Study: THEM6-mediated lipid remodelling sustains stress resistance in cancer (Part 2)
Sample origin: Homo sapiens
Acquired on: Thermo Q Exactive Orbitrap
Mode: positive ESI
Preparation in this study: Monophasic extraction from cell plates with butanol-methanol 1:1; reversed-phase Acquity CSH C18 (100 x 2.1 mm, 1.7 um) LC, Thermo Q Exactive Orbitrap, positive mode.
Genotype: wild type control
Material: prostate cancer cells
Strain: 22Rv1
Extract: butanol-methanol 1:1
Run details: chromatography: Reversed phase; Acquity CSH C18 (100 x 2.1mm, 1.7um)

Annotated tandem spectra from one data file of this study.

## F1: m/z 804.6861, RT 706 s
60.0492 : 27 / 71.0312 : 33 / 184.0734 : 1000 = C5H15NO4P+ / 312.6639 : 38 / 562.5819 : 35
What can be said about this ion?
[M+H]+ of PC O-38:0, C46H94NO7P (rule-based lipid annotation).

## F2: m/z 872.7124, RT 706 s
184.0733 : 1000 = C5H15NO4P+
Identity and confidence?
PC 42:1, C50H98NO8P, [M+H]+; phosphatidylcholine by its class-specific fragments. Sum composition; the individual chains are not resolved.

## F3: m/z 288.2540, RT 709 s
70.0655 : 27 = C4H8N+ / 88.0758 : 529 = C4H10NO+ / 106.0864 : 1000 = C4H12NO2+ loss of C12H22O / 227.2003 : 179 = C14H27O2+ loss of C2H7NO / 270.2442 : 32 = C16H32NO2+ loss of H2O / 288.2527 : 281 = C16H34NO3+ (precursor)
Annotation?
[M+H]+ of Lauryl diethanolamide (C16H33NO3); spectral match. CCCCCCCCCCCC(=O)N(CCO)CCO Chain, branch and double-bond positions are not determined.

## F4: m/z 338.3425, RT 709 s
69.0702 : 131 = C5H9+ / 83.0856 : 214 = C6H11+ / 95.0856 : 152 = C7H11+ / 97.1012 : 253 = C7H13+ / 111.1173 : 150 = C8H15+ / 121.1015 : 130 = C9H13+ / 135.1168 : 140 = C10H15+ / 303.3054 : 308 = C22H39+ loss of H2O + NH3 / 321.3151 : 395 = C22H41O+ loss of NH3 / 338.3420 : 1000 = C22H44NO+ (precursor)
Which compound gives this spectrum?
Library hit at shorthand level: FA 22:1 amide | C22H43NO | [M+H]+.

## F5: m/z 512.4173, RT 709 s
89.0599 : 659 = C4H9O2+ / 133.0860 : 1000 = C6H13O3+ / 160.8088 : 70 / 177.1124 : 319 = C8H17O4+ / 256.2644 : 113 = C16H34NO+ / 283.2638 : 115 / 292.3514 : 69 / 327.2009 : 748 = C14H31O8+ loss of C12H27N / 488.3162 : 68
Best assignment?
Likely formula C26H54O8 ([M+NH4]+, ion C26H58NO8+). (p = 0.94).
Possible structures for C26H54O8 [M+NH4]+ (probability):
Dodecylheptaglycol, CCCCCCCCCCCCOCCOCCOCCOCCOCCOCCOCCO: 0.30
CCCCCCCCCCC(C)OCCOCCOCCOCCOCCOCCOCCO (in silico): 0.05
other: 0.65

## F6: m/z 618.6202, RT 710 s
54.0128 : 104 / 88.1125 : 160 = C5H14N+ / 119.1623 : 145 / 250.2541 : 290 = C17H32N+ / 264.2687 : 1000 = C18H34N+ / 342.8402 : 148 / 456.9295 : 171 / 545.2122 : 177
Identity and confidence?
Fragments are those of a ceramide. Mass fits Cer 18:1;O2/23:0, C41H81NO3, as [M+H-H2O]+.

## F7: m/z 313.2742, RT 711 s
57.0702 : 174 = C4H9+ / 69.0701 : 37 = C5H9+ / 71.0859 : 196 = C5H11+ / 81.0699 : 50 = C6H9+ / 83.0857 : 51 = C6H11+ / 85.1011 : 117 = C6H13+ / 95.0858 : 154 = C7H11+ / 109.1013 : 46 = C8H13+ / 257.2481 : 53 = C16H33O2+ loss of C3H4O / 313.2737 : 1000 = C19H37O3+ (precursor)
Which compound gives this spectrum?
The ion is C19H37O3+. Likely class: Glycerolipids. (p = 1.00)

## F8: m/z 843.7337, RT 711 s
184.0735 : 1000 = C5H15NO4P+
Best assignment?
[M+H]+ of SM 44:1;O2, C49H99N2O6P (rule-based lipid annotation).

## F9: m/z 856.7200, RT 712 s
99.9691 : 71 / 184.0734 : 1000 = C5H15NO4P+ / 267.9213 : 70 / 292.2998 : 409 = C20H38N+ / 373.0692 : 72 / 465.7878 : 77 / 550.0873 : 65 / 658.6453 : 141
What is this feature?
[M+H]+ of PC O-42:2, C50H98NO7P (rule-based lipid annotation).

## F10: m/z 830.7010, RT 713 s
184.0735 : 1000 = C5H15NO4P+ / 310.1112 : 41 / 347.9186 : 42 / 417.5098 : 43 / 474.3202 : 46 / 478.5585 : 53 / 544.9991 : 44
What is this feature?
Level 3: PC O-40:1 | C48H96NO7P | [M+H]+.

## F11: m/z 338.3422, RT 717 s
57.0703 : 136 = C4H9+ / 71.0856 : 117 = C5H11+ / 83.0856 : 239 = C6H11+ / 97.1011 : 237 = C7H13+ / 109.1013 : 172 = C8H13+ / 111.1167 : 144 = C8H15+ / 135.1169 : 120 = C10H15+ / 303.3048 : 317 = C22H39+ loss of H2O + NH3 / 321.3150 : 356 = C22H41O+ loss of NH3 / 338.3417 : 1000 = C22H44NO+ (precursor)
Identity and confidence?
Lipid FA 22:1 amide (C22H43NO, [M+H]+), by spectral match.

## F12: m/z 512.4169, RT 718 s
89.0598 : 793 = C4H9O2+ / 105.0018 : 71 / 133.0861 : 1000 = C6H13O3+ / 177.1129 : 395 = C8H17O4+ / 256.2632 : 102 = C16H34NO+ / 283.2634 : 98 / 327.2010 : 743 = C14H31O8+ loss of C12H27N / 424.0916 : 75 / 487.7831 : 75
What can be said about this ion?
Likely formula C26H54O8 ([M+NH4]+, ion C26H58NO8+). (p = 0.95).
Possible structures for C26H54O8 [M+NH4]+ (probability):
Dodecylheptaglycol, CCCCCCCCCCCCOCCOCCOCCOCCOCCOCCOCCO: 0.30
CCCCCCCCCCC(C)OCCOCCOCCOCCOCCOCCOCCO (in silico): 0.05
other: 0.65

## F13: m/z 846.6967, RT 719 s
98.9382 : 27 / 118.9643 : 27 / 184.0736 : 1000 = C5H15NO4P+ / 195.9194 : 30 / 199.2345 : 29
Best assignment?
Level 3: PC 40:0 | C48H96NO8P | [M+H]+.

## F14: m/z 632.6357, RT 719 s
113.9414 : 25 / 252.2699 : 34 / 264.0034 : 26 / 264.2686 : 1000 = C18H34N+ / 282.2798 : 106 = C18H36NO+ / 393.1592 : 27 / 420.2397 : 29 / 479.6851 : 29
What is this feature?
ceramide; Cer 18:1;O2/24:0; C42H83NO3; [M+H-H2O]+. Double-bond positions are not determined.

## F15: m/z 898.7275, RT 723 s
97.9315 : 31 / 184.0735 : 1000 = C5H15NO4P+ / 282.7357 : 32 / 301.7028 : 39 / 332.9660 : 37 / 478.4824 : 34 / 540.6935 : 35 / 774.8381 : 37
What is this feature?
PC 44:2, C52H100NO8P, [M+H]+; phosphatidylcholine by its class-specific fragments.

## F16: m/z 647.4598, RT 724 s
57.0703 : 17 = C4H9+ / 74.0255 : 11 / 144.9660 : 14 / 441.2922 : 64 / 629.5963 : 14 / 647.4594 : 1000 = C42H64O3P+ (precursor)
Which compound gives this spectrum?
The ion is C42H64O3P+. Likely class: Benzene and substituted derivatives. (p = 0.93).
Possible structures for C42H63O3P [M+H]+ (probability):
Irgafos 168, CC(C)(C)c1ccc(OP(Oc2ccc(C(C)(C)C)cc2C(C)(C)C)Oc2ccc(C(C)(C)C)cc2C(C)(C)C)c(C(C)(C)C)c1: 0.30
tris(2,4-dibutylphenyl) phosphite, CCCCc1ccc(OP(Oc2ccc(CCCC)cc2CCCC)Oc2ccc(CCCC)cc2CCCC)c(CCCC)c1: 0.11
tris(2,5-dibutylphenyl) phosphite, CCCCc1ccc(CCCC)c(OP(Oc2cc(CCCC)ccc2CCCC)Oc2cc(CCCC)ccc2CCCC)c1: 0.09
other: 0.50

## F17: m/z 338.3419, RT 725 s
81.0700 : 109 = C6H9+ / 83.0857 : 193 = C6H11+ / 95.0856 : 125 = C7H11+ / 97.1014 : 205 = C7H13+ / 111.1169 : 136 = C8H15+ / 135.1169 : 115 = C10H15+ / 149.1328 : 109 = C11H17+ loss of C11H27NO / 303.3053 : 362 = C22H39+ loss of H2O + NH3 / 321.3156 : 354 = C22H41O+ loss of NH3 / 338.3419 : 1000 = C22H44NO+ (precursor)
Best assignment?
The ion is C22H44NO+. May be an in-source fragment. (p = 1.00)

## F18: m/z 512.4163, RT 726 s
89.0599 : 555 = C4H9O2+ / 133.0856 : 1000 = C6H13O3+ / 177.1119 : 293 = C8H17O4+ / 220.8421 : 59 / 256.2626 : 134 = C16H34NO+ / 283.2628 : 97 / 327.2010 : 762 = C14H31O8+ loss of C12H27N / 425.0428 : 69 / 471.2372 : 62
What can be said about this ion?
Likely formula C26H54O8 ([M+NH4]+, ion C26H58NO8+). Likely class: Organooxygen compounds. (p = 0.94).
Possible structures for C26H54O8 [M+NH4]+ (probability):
Dodecylheptaglycol, CCCCCCCCCCCCOCCOCCOCCOCCOCCOCCOCCO: 0.30
CCCCCCCCCCC(C)OCCOCCOCCOCCOCCOCCOCCO (in silico): 0.05
other: 0.65

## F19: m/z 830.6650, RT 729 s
164.1037 : 104 / 184.0737 : 467 = C5H15NO4P+ / 265.2527 : 100 = C18H33O+ / 272.6987 : 110 / 405.2837 : 105 / 541.3252 : 121 / 689.6464 : 1000 = C45H85O4+ loss of C2H8NO4P / 776.3942 : 134
Annotation?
The ion is C47H93NO8P+. (p = 0.99)

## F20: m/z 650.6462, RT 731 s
252.2684 : 101 = C17H34N+ / 264.2688 : 1000 = C18H34N+ / 282.2796 : 161 = C18H36NO+ / 632.6360 : 105 = C42H82NO2+ loss of H2O
Annotation?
Cer 18:1;O2/24:0, C42H83NO3, [M+H]+; ceramide by its class-specific fragments. Double-bond positions are not determined.

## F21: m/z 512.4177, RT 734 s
57.0703 : 74 = C4H9+ / 68.0565 : 55 / 87.8764 : 57 / 89.0598 : 882 = C4H9O2+ / 133.0859 : 1000 = C6H13O3+ / 177.1122 : 159 = C8H17O4+ / 256.2645 : 78 = C16H34NO+ / 327.2014 : 648 = C14H31O8+ loss of C12H27N / 355.9500 : 67
What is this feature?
Likely formula C26H54O8 ([M+NH4]+, ion C26H58NO8+). (p = 0.95).
Possible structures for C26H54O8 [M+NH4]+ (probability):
Dodecylheptaglycol, CCCCCCCCCCCCOCCOCCOCCOCCOCCOCCOCCO: 0.30
CCCCCCCCCCC(C)OCCOCCOCCOCCOCCOCCOCCO (in silico): 0.05
other: 0.65

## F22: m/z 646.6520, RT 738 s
82.0912 : 49 / 208.0054 : 47 / 249.8269 : 48 / 264.2435 : 73 / 264.2689 : 1000 = C18H34N+ / 278.2849 : 385 = C19H36N+ / 282.2783 : 76 = C18H36NO+ / 441.2867 : 53 / 515.1478 : 58 / 646.6492 : 83 = C43H84NO2+ (precursor)
What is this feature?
Level 3: Cer 43:1;O2 | C43H85NO3 | [M+H-H2O]+.

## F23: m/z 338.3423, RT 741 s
69.0700 : 147 = C5H9+ / 83.0856 : 229 = C6H11+ / 95.0855 : 113 = C7H11+ / 97.1013 : 195 = C7H13+ / 109.1011 : 115 = C8H13+ / 111.1171 : 140 = C8H15+ / 135.1167 : 109 = C10H15+ / 303.3051 : 253 = C22H39+ loss of H2O + NH3 / 321.3150 : 326 = C22H41O+ loss of NH3 / 338.3420 : 1000 = C22H44NO+ (precursor)
Identity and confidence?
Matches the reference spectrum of FA 22:1 amide: C22H43NO, ion [M+H]+.

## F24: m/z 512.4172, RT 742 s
51.0024 : 46 / 89.0597 : 755 = C4H9O2+ / 120.0225 : 58 / 133.0861 : 1000 = C6H13O3+ / 163.1542 : 53 / 177.1126 : 123 = C8H17O4+ / 283.2637 : 86 / 327.2012 : 740 = C14H31O8+ loss of C12H27N / 352.8492 : 68 / 468.3601 : 59
Identity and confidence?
Likely formula C26H54O8 ([M+NH4]+, ion C26H58NO8+). (p = 0.95).
Possible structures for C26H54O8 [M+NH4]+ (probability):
Dodecylheptaglycol, CCCCCCCCCCCCOCCOCCOCCOCCOCCOCCOCCO: 0.30
CCCCCCCCCCC(C)OCCOCCOCCOCCOCCOCCOCCO (in silico): 0.05
other: 0.65

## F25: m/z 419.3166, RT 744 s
57.0702 : 331 = C4H9+ / 65.9096 : 28 / 71.0858 : 996 = C5H11+ / 85.1012 : 548 = C6H13+ / 127.1489 : 36 / 149.0235 : 1000 = C8H5O3+ / 177.0891 : 40 / 207.0996 : 132 / 253.1389 : 26 / 283.1523 : 34
Which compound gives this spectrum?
Ion C26H43O4+; neutral C26H42O4, RDBE 6; structure open.

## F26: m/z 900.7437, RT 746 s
86.0963 : 24 / 94.0219 : 22 / 184.0735 : 1000 = C5H15NO4P+ / 208.1552 : 25 / 343.3700 : 27 / 363.9439 : 24 / 569.2695 : 26 / 742.7054 : 30
Best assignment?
Fragments are those of a phosphatidylcholine. Mass fits PC 44:1, C52H102NO8P, as [M+H]+.

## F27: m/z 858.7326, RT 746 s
85.0176 : 33 / 184.0737 : 1000 = C5H15NO4P+ / 201.9182 : 40 / 336.3340 : 48 / 848.7949 : 43
Annotation?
Level 3: PC O-42:1 | C50H100NO7P | [M+H]+.

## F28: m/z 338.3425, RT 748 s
69.0702 : 175 = C5H9+ / 81.0701 : 166 = C6H9+ / 83.0856 : 276 = C6H11+ / 95.0855 : 150 = C7H11+ / 97.1013 : 256 = C7H13+ / 111.1170 : 199 = C8H15+ / 135.1169 : 178 = C10H15+ / 303.3046 : 273 = C22H39+ loss of H2O + NH3 / 321.3142 : 316 = C22H41O+ loss of NH3 / 338.3417 : 1000 = C22H44NO+ (precursor)
Best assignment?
The ion is C22H44NO+. May be an in-source fragment. (p = 1.00)

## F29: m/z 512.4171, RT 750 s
89.0598 : 580 = C4H9O2+ / 133.0862 : 1000 = C6H13O3+ / 159.9151 : 61 / 177.1117 : 215 = C8H17O4+ / 181.9739 : 70 / 194.8622 : 58 / 256.2639 : 75 = C16H34NO+ / 283.2632 : 119 / 327.2012 : 743 = C14H31O8+ loss of C12H27N / 482.8874 : 63
What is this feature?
Likely formula C26H54O8 ([M+NH4]+, ion C26H58NO8+). (p = 0.94).
Possible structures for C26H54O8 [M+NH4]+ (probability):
Dodecylheptaglycol, CCCCCCCCCCCCOCCOCCOCCOCCOCCOCCOCCO: 0.30
CCCCCCCCCCC(C)OCCOCCOCCOCCOCCOCCOCCO (in silico): 0.05
other: 0.65

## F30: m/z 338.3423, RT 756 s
69.0700 : 140 = C5H9+ / 83.0855 : 185 = C6H11+ / 95.0855 : 158 = C7H11+ / 97.1012 : 253 = C7H13+ / 109.1011 : 130 = C8H13+ / 111.1168 : 159 = C8H15+ / 135.1172 : 166 = C10H15+ / 303.3047 : 293 = C22H39+ loss of H2O + NH3 / 321.3149 : 358 = C22H41O+ loss of NH3 / 338.3416 : 1000 = C22H44NO+ (precursor)
Best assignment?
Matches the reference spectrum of FA 22:1 amide: C22H43NO, ion [M+H]+.

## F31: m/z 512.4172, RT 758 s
89.0597 : 803 = C4H9O2+ / 133.0859 : 1000 = C6H13O3+ / 177.1125 : 378 = C8H17O4+ / 185.8418 : 75 / 202.9347 : 73 / 256.2641 : 156 = C16H34NO+ / 283.1751 : 81 = C12H27O7+ / 283.2622 : 75 / 317.3855 : 79 / 327.2017 : 830 = C14H31O8+ loss of C12H27N
What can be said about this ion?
Likely formula C26H54O8 ([M+NH4]+, ion C26H58NO8+). Likely class: Organooxygen compounds. (p = 0.94).
Possible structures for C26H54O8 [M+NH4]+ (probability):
Dodecylheptaglycol, CCCCCCCCCCCCOCCOCCOCCOCCOCCOCCOCCO: 0.30
CCCCCCCCCCC(C)OCCOCCOCCOCCOCCOCCOCCO (in silico): 0.05
other: 0.65

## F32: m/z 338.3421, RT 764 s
57.0702 : 144 = C4H9+ / 83.0857 : 275 = C6H11+ / 95.0857 : 194 = C7H11+ / 97.1012 : 286 = C7H13+ / 109.1013 : 137 = C8H13+ / 111.1171 : 144 = C8H15+ / 135.1171 : 161 = C10H15+ / 303.3050 : 320 = C22H39+ loss of H2O + NH3 / 321.3154 : 431 = C22H41O+ loss of NH3 / 338.3417 : 1000 = C22H44NO+ (precursor)
What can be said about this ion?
Lipid FA 22:1 amide (C22H43NO, [M+H]+), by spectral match. Double-bond position and branching are not determined.

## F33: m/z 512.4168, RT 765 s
58.9619 : 56 / 89.0598 : 864 = C4H9O2+ / 133.0862 : 983 = C6H13O3+ / 172.0948 : 74 / 177.1125 : 272 = C8H17O4+ / 256.2650 : 264 = C16H34NO+ / 283.2636 : 127 / 327.2006 : 1000 = C14H31O8+ loss of C12H27N / 442.4137 : 79
What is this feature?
The ion is C26H58NO8+. (p = 0.99)

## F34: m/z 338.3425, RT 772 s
83.0857 : 242 = C6H11+ / 95.0855 : 130 = C7H11+ / 97.1013 : 244 = C7H13+ / 111.1171 : 155 = C8H15+ / 114.0916 : 141 = C6H12NO+ / 135.1168 : 141 = C10H15+ / 149.1329 : 122 = C11H17+ loss of C11H27NO / 303.3054 : 319 = C22H39+ loss of H2O + NH3 / 321.3148 : 345 = C22H41O+ loss of NH3 / 338.3421 : 1000 = C22H44NO+ (precursor)
What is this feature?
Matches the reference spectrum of FA 22:1 amide: C22H43NO, ion [M+H]+.

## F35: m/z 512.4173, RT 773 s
89.0599 : 934 = C4H9O2+ / 133.0858 : 1000 = C6H13O3+ / 177.1126 : 164 = C8H17O4+ / 221.1381 : 67 = C10H21O5+ / 250.1516 : 64 / 256.2630 : 253 = C16H34NO+ / 283.1779 : 94 / 327.2018 : 965 = C14H31O8+ loss of C12H27N
What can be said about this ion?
The ion is C26H58NO8+. (p = 0.99)

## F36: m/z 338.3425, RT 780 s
69.0703 : 166 = C5H9+ / 81.0698 : 129 = C6H9+ / 83.0856 : 208 = C6H11+ / 95.0856 : 189 = C7H11+ / 97.1013 : 259 = C7H13+ / 109.1012 : 139 = C8H13+ / 111.1166 : 158 = C8H15+ / 303.3040 : 234 = C22H39+ loss of H2O + NH3 / 321.3155 : 346 = C22H41O+ loss of NH3 / 338.3417 : 1000 = C22H44NO+ (precursor)
Which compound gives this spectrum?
Likely formula C22H43NO ([M+H]+, ion C22H44NO+). (p = 0.97)

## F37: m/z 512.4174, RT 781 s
88.9221 : 64 / 89.0598 : 737 = C4H9O2+ / 116.0257 : 57 / 133.0862 : 1000 = C6H13O3+ / 158.0099 : 65 / 177.1129 : 276 = C8H17O4+ / 239.7893 : 66 / 256.2641 : 105 = C16H34NO+ / 327.2008 : 678 = C14H31O8+ loss of C12H27N / 470.8208 : 82
What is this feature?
Likely formula C26H54O8 ([M+NH4]+, ion C26H58NO8+). Likely class: Organooxygen compounds. (p = 0.94).
Possible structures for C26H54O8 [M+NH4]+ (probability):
Dodecylheptaglycol, CCCCCCCCCCCCOCCOCCOCCOCCOCCOCCOCCO: 0.30
CCCCCCCCCCC(C)OCCOCCOCCOCCOCCOCCOCCO (in silico): 0.05
other: 0.65

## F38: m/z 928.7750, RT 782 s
77.9534 : 35 / 184.0734 : 1000 = C5H15NO4P+ / 331.3652 : 44 / 728.9771 : 46 / 799.4849 : 39 / 895.1027 : 36
What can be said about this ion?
Lipid: PC 46:1 (C54H106NO8P, [M+H]+).
